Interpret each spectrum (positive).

{"id": "S1", "selectedIonMz": 780.5504, "charge": "1+", "peak_mz": [110.1079, 111.0812, 125.0008, 146.9819, 183.1027, 184.0748, 213.0312, 215.0244, 215.9942, 226.9086, 262.9729, 289.9549, 318.9720, 328.9607, 343.1117, 367.2549, 369.9633, 392.8509, 393.3011, 409.9741, 412.8781, 429.9484, 432.7289, 449.9629, 479.8604, 489.9083, 522.3506, 534.2971, 560.2253, 588.0811, 685.2305, 693.9810, 695.0007, 736.0425, 778.0824, 780.5455], "int": [29, 19, 81, 50, 22, 1000, 20, 20, 21, 18, 19, 18, 23, 21, 24, 18, 21, 19, 19, 20, 23, 18, 20, 24, 19, 19, 27, 20, 18, 19, 19, 80, 33, 74, 27, 88], "label": ["", "", "", "C2H5NaO4P+", "", "", "", "", "", "", "", "", "", "", "", "", "", "", "", "", "", "", "", "", "", "", "", "", "", "", "", "", "", "", "", ""]}
-> Composition C42H80NNaO8P+; not identified further. Likely class: Glycerophospholipids. Another ion of the same compound would help confirm this. Confidence 0.96. RT = 9.0 min

{"id": "S2", "selectedIonMz": 780.5517, "charge": "1+", "peak_mz": [86.0979, 125.0007, 146.9822, 184.0743, 185.0759, 575.4996, 598.4923, 693.9943, 736.0446, 780.5557], "int": [27, 65, 23, 1000, 40, 24, 10, 26, 18, 123], "label": ["", "C2H6O4P+", "", "C5H15NO4P+", "", "", "", "", "", "precursor"]}
-> Ion C44H79NO8P+, likely [M+H]+ of C44H78NO8P; structure open. Likely class: Glycerophospholipids. Confidence 0.99. RT = 9.8 min

{"id": "S3", "selectedIonMz": 744.5582, "charge": "1+", "peak_mz": [86.0338, 107.0872, 109.0652, 109.1022, 126.0536, 135.1163, 184.0740, 185.0819, 186.0783, 204.0954, 208.9219, 208.9821, 217.0753, 238.0598, 271.1106, 290.0953, 307.6842, 308.1071, 328.6614, 337.2081, 365.1896, 402.8038, 409.2203, 413.4781, 419.0961, 421.7473, 465.0228, 478.3365, 505.3646, 529.8989, 583.8773, 603.5381, 604.5333, 741.4346, 742.4452, 744.5527], "int": [139, 112, 86, 112, 88, 93, 682, 88, 159, 120, 90, 108, 86, 122, 83, 125, 90, 86, 88, 147, 88, 98, 90, 112, 112, 135, 125, 95, 90, 93, 103, 577, 352, 1000, 660, 137], "label": ["", "", "C7H9O+", "C8H13+", "", "", "C5H15NO4P+", "C9H13O4+", "", "", "", "", "", "", "C13H20O4P+", "C15H17NO3P+", "", "", "", "", "C20H30O4P+", "", "", "", "", "", "", "", "", "", "", "C39H71O4+", "C38H70NO4+", "", "", "precursor"]}
-> Precursor ion composition C41H79NO8P+; no structure assigned. RT = 10.2 min

{"id": "S4", "selectedIonMz": 799.6702, "charge": "1+", "peak_mz": [86.0970, 98.9847, 125.0007, 138.9059, 162.9554, 176.9854, 179.1066, 184.0752, 185.0772, 194.0851, 203.0652, 203.8260, 204.0444, 241.1508, 243.0694, 256.0677, 435.2400, 439.9352, 457.2806, 458.0340, 508.3869, 581.0338, 594.2141, 621.4872, 644.0190, 650.0392, 737.9153, 738.7604, 747.9534, 758.5729, 766.5006, 767.2941, 771.8909, 787.6259, 796.6035, 797.4695], "int": [91, 29, 93, 39, 60, 30, 26, 1000, 57, 32, 39, 48, 35, 33, 30, 27, 37, 27, 30, 27, 35, 52, 37, 28, 35, 33, 32, 32, 37, 35, 28, 32, 27, 29, 34, 31], "label": ["C5H12N+", "", "C2H6O4P+", "", "C2N2O5P+", "", "", "C5H15NO4P+", "", "", "", "", "", "", "", "", "", "", "", "", "", "", "", "", "", "", "", "", "", "", "", "", "", "", "", ""]}
-> SM 41:2;O2, C46H91N2O6P, [M+H]+; sphingomyelin by its class-specific fragments. RT = 10.4 min

{"id": "S5", "selectedIonMz": 780.5515, "charge": "1+", "peak_mz": [86.0977, 125.0013, 146.9818, 166.0647, 184.0748, 185.0797, 575.5071, 597.4899, 694.0007, 721.4877, 758.5683, 778.0850, 780.5529], "int": [23, 40, 34, 17, 1000, 60, 21, 16, 23, 13, 11, 11, 136], "label": ["", "C2H6O4P+", "", "", "C5H15NO4P+", "", "", "", "", "", "", "", "precursor"]}
-> Ion C44H79NO8P+, likely [M+H]+ of C44H78NO8P; structure open. Likely class: Glycerophospholipids. Confidence 0.98. RT = 10.4 min

{"id": "S6", "selectedIonMz": 720.5912, "charge": "1+", "peak_mz": [95.0850, 123.0421, 158.9871, 163.0204, 167.0121, 179.0643, 184.0745, 185.0800, 203.1771, 208.9975, 215.1090, 231.0609, 243.0339, 282.2747, 295.1528, 308.3025, 311.1541, 311.3113, 330.8478, 336.1551, 345.2089, 356.1197, 401.2548, 413.2677, 457.1633, 459.2285, 464.3523, 478.3380, 485.2449, 516.3889, 551.3236, 575.1741, 577.5200, 663.4906, 717.5673, 720.5912], "int": [77, 88, 69, 105, 105, 71, 1000, 86, 67, 64, 69, 79, 79, 82, 77, 82, 67, 62, 67, 58, 69, 71, 67, 75, 69, 69, 75, 90, 86, 90, 71, 112, 187, 71, 60, 283], "label": ["", "", "", "", "C4H8O5P+", "", "C5H15NO4P+", "", "", "", "C14H15O2+", "", "", "", "", "", "", "", "", "", "", "", "", "C19H42O7P+", "", "", "C24H51NO5P+", "", "", "", "", "", "C37H69O4+", "", "", ""]}
-> [M+H]+ of PC O-32:0, C40H82NO7P (rule-based lipid annotation). RT = 11.0 min

{"id": "S7", "selectedIonMz": 796.5918, "charge": "1+", "peak_mz": [83.0872, 86.0983, 98.9843, 104.1054, 105.0692, 107.0863, 125.0035, 135.0788, 153.0538, 163.0149, 184.0746, 221.1206, 237.1129, 257.2491, 265.1160, 286.0164, 313.1284, 351.1335, 455.2296, 465.3724, 479.3374, 502.3469, 600.9569, 601.5061, 613.5255, 623.5241, 630.3658, 649.5143, 709.5027, 736.4349, 780.5580, 781.5632, 792.6600, 794.1823, 794.5712, 796.5873], "int": [19, 59, 27, 19, 31, 21, 109, 26, 21, 25, 1000, 21, 20, 20, 32, 23, 25, 23, 24, 20, 20, 69, 20, 26, 22, 20, 20, 21, 22, 29, 26, 21, 36, 25, 39, 140], "label": ["", "", "", "", "", "", "", "", "", "", "C5H15NO4P+", "", "", "", "", "", "", "", "", "", "", "", "", "", "", "", "", "", "", "", "", "", "", "", "", "precursor"]}
-> Ion formula probably C45H83NO8P+. RT = 11.3 min

{"id": "S8", "selectedIonMz": 772.5848, "charge": "1+", "peak_mz": [86.0986, 108.9214, 116.0312, 125.0013, 184.0751, 185.0800, 186.0768, 194.0064, 214.9874, 217.9837, 232.9886, 249.1479, 321.0073, 399.1959, 433.2213, 448.3652, 457.2345, 467.2396, 479.3224, 488.7145, 580.7594, 585.4639, 627.3623, 627.4750, 627.5259, 628.5272, 629.5529, 637.5564, 693.9864, 718.3959, 759.5846, 768.5979, 769.5989, 769.6838, 770.6027, 772.5853], "int": [39, 13, 12, 58, 1000, 86, 15, 12, 20, 12, 12, 15, 13, 14, 12, 12, 13, 18, 12, 16, 13, 12, 12, 12, 17, 18, 24, 21, 24, 14, 12, 34, 33, 12, 22, 202], "label": ["", "", "", "C2H6O4P+", "C5H15NO4P+", "", "", "", "", "", "", "", "", "", "", "", "", "", "", "", "", "", "", "", "", "", "", "", "", "", "", "", "", "", "", "precursor"]}
-> Composition C43H83NO8P+; not identified further. Likely class: Glycerophospholipids. Confidence 0.99. RT = 11.4 min

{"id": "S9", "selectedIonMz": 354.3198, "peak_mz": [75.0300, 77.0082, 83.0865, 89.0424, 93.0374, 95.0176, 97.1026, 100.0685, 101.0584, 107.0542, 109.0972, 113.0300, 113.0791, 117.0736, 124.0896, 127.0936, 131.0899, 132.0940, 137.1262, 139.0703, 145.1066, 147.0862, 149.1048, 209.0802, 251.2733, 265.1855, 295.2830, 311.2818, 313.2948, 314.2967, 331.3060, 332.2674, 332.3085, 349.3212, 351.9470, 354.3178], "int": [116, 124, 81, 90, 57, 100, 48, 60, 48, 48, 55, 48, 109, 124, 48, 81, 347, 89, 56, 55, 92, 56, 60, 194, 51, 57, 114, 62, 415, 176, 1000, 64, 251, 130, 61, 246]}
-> No annotation. RT = 11.6 min

{"id": "S10", "selectedIonMz": 780.5511, "charge": "1+", "peak_mz": [86.0974, 125.0011, 146.9848, 166.0632, 184.0743, 185.0770, 693.9943, 736.0285, 780.5529], "int": [32, 102, 16, 16, 1000, 18, 18, 10, 27], "label": ["", "C2H6O4P+", "", "", "C5H15NO4P+", "", "", "", "precursor"]}
-> Level 3: PC 36:5 | C44H78NO8P | [M+H]+. RT = 11.8 min

{"id": "S11", "selectedIonMz": 806.5667, "charge": "1+", "peak_mz": [81.0716, 86.0977, 97.0638, 99.1184, 125.0017, 146.9822, 171.1360, 184.0744, 185.0780, 186.0813, 264.2674, 322.3416, 385.2794, 420.3274, 502.3275, 625.5188, 626.5146, 627.5557, 665.5754, 790.6366, 802.6418, 802.6822, 804.6033, 804.6560, 806.5724], "int": [16, 33, 17, 11, 96, 70, 13, 1000, 78, 16, 34, 13, 49, 25, 12, 42, 10, 13, 12, 10, 14, 16, 23, 13, 54], "label": ["", "", "", "", "", "", "", "C5H15NO4P+", "", "", "", "", "", "", "", "C34H74O7P+", "", "", "", "", "", "", "", "", "precursor"]}
-> Ion C46H81NO8P+, likely [M+H]+ of C46H80NO8P; structure open. Likely class: Glycerophospholipids. Confidence 0.91. RT = 12.1 min

{"id": "S12", "selectedIonMz": 800.6160, "charge": "1+", "peak_mz": [86.0976, 104.1101, 125.0009, 184.0748, 185.0778, 385.2744, 502.3285, 786.6011, 797.6064, 798.6027, 800.6153], "int": [11, 12, 53, 1000, 83, 28, 12, 11, 11, 79, 187], "label": ["", "", "C2H6O4P+", "C5H15NO4P+", "", "", "", "", "", "", "precursor"]}
-> Composition C45H87NO8P+; not identified further. Likely class: Glycerophospholipids. Confidence 1.00. RT = 12.1 min

{"id": "S13", "selectedIonMz": 648.6300, "charge": "1+", "peak_mz": [109.1030, 123.0427, 123.0803, 124.9969, 139.0743, 164.0796, 183.0496, 184.0736, 191.1815, 195.1148, 205.1105, 207.1345, 223.0670, 246.0440, 252.2713, 253.2783, 264.2694, 264.3190, 265.2719, 272.1240, 280.9969, 281.1336, 282.2814, 323.1974, 357.1771, 375.2995, 403.2852, 502.3416, 507.3714, 551.2795, 600.6179, 630.6186, 631.6232, 632.6257, 633.6371, 645.4803], "int": [221, 98, 183, 162, 122, 93, 112, 309, 109, 93, 106, 128, 106, 101, 173, 104, 1000, 93, 370, 109, 96, 149, 239, 104, 117, 106, 176, 93, 96, 98, 96, 625, 213, 149, 96, 114], "label": ["", "", "C8H11O+", "", "", "", "", "", "C14H23+", "", "", "", "", "", "C17H34N+", "", "C18H34N+", "", "", "", "", "", "C18H36NO+", "", "", "", "", "", "", "", "", "C42H80NO2+ (H2O lost)", "", "", "", ""]}
-> Lipid: Cer 18:1;O2/24:1 (C42H81NO3, [M+H]+). Double-bond positions are not determined. RT = 12.9 min

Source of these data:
MS platform: maXis 4G
Run type: blank
Data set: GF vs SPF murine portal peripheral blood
Tags: blood, mouse, bile acids, portal, peripheral, SPF
